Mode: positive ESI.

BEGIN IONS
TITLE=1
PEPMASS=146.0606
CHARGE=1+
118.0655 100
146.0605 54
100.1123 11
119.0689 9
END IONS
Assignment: Ion formula C9H8NO+; adduct and structure open. May be an in-source fragment. Confidence 1.00. Retention 2.7 min.
Assigned peaks: 146.0605 precursor; 118.0655 C8H8N+ (CO lost)

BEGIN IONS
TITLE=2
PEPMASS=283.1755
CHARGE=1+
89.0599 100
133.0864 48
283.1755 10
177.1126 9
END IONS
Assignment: Level 2: Hexaethylene glycol | C12H26O7 | [M+H]+ | OCCOCCOCCOCCOCCOCCO. Retention 2.9 min.
Assigned peaks: 283.1755 precursor; 177.1126 C8H17O4+ from *CCOCCOCCOCCO; 133.0864 C6H13O3+ from *CCOCCOCCO; 89.0599 C4H9O2+ from *CCOCCO

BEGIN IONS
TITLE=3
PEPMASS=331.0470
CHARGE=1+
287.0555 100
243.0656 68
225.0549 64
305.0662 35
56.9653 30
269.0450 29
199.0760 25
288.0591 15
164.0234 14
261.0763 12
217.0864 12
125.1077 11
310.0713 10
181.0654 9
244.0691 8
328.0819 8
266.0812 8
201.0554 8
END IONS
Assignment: Unknown. Retention 3.2 min.

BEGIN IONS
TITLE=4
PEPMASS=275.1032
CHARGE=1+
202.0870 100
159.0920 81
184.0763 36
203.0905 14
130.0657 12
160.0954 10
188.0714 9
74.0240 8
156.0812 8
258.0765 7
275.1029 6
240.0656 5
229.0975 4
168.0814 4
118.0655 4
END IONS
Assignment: Formula only (level 4): C14H14N2O4, [M+H]+. Retention 3.4 min.
Assigned peaks: 275.1029 precursor; 258.0765 C14H12NO4+ (NH3 lost); 240.0656 C14H10NO3+ (H2O + NH3 lost); 229.0975 C13H13N2O2+ (CH2O2 lost); 202.0870 C12H12NO2+ (C2H3NO2 lost); 188.0714 C11H10NO2+ (C3H5NO2 lost); 184.0763 C12H10NO+ (C2H5NO3 lost); 168.0814 C12H10N+; 159.0920 C10H11N2+; 156.0812 C11H10N+; 130.0657 C9H8N+; 118.0655 C8H8N+; 74.0240 C2H4NO2+

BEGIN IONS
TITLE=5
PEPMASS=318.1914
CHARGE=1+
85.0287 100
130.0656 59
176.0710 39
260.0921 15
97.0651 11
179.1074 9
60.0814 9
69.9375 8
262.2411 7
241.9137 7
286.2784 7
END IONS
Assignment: [M+H]+ of CAR 8:1;O2, C15H27NO6 (rule-based lipid annotation). Only the carbons, unsaturation and extra oxygens of the chain are known. Retention 3.4 min.
Assigned peaks: 130.0656 C9H8N+; 97.0651 C6H9O+; 85.0287 C4H5O2+; 60.0814 C3H10N+

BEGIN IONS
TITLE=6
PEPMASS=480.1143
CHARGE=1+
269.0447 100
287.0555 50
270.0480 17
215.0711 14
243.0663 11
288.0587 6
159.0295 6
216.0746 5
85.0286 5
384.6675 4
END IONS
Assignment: C21H22NO12+; most likely C21H18O12 as [M+NH4]+. No structure assigned. Confidence 0.96. Retention 3.5 min.
Assigned peaks: 287.0555 C15H11O6+; 269.0447 C15H9O5+; 243.0663 C14H11O4+; 215.0711 C13H11O3+; 159.0295 C6H7O5+; 85.0286 C4H5O2+

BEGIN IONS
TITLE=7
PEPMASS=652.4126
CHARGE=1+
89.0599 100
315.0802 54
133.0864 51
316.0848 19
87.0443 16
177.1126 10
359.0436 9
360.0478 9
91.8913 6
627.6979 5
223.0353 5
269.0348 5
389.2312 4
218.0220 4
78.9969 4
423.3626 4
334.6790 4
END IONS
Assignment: Ion formula C28H62NO15+; adduct and structure open. Likely class: Organooxygen compounds. Confidence 0.99. Retention 3.6 min.
Assigned peaks: 177.1126 C8H17O4+; 133.0864 C6H13O3+; 89.0599 C4H9O2+; 87.0443 C4H7O2+

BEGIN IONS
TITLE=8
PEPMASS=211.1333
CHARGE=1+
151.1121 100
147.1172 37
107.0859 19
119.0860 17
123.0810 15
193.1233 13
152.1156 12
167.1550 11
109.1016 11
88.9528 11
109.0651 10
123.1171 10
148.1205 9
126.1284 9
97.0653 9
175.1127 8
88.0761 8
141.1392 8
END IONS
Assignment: C12H19O3+; most likely C12H18O3 as [M+H]+. No structure assigned. Confidence 0.90. Retention 3.8 min.
Assigned peaks: 193.1233 C12H17O2+ (H2O lost); 175.1127 C12H15O+ (2 H2O lost); 151.1121 C10H15O+ (C2H4O2 lost); 147.1172 C11H15+ (CH2O2 + H2O lost); 123.1171 C9H15+ (C3H4O3 lost); 123.0810 C8H11O+ (C4H8O2 lost); 119.0860 C9H11+ (C3H8O3 lost); 109.1016 C8H13+; 109.0651 C7H9O+; 107.0859 C8H11+; 97.0653 C6H9O+

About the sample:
Organism or sample type: Rattus norvegicus
Instrument: Q Exactive
Sex: female
Dataset: Nicotine Feeding Response Metabolomics
Repository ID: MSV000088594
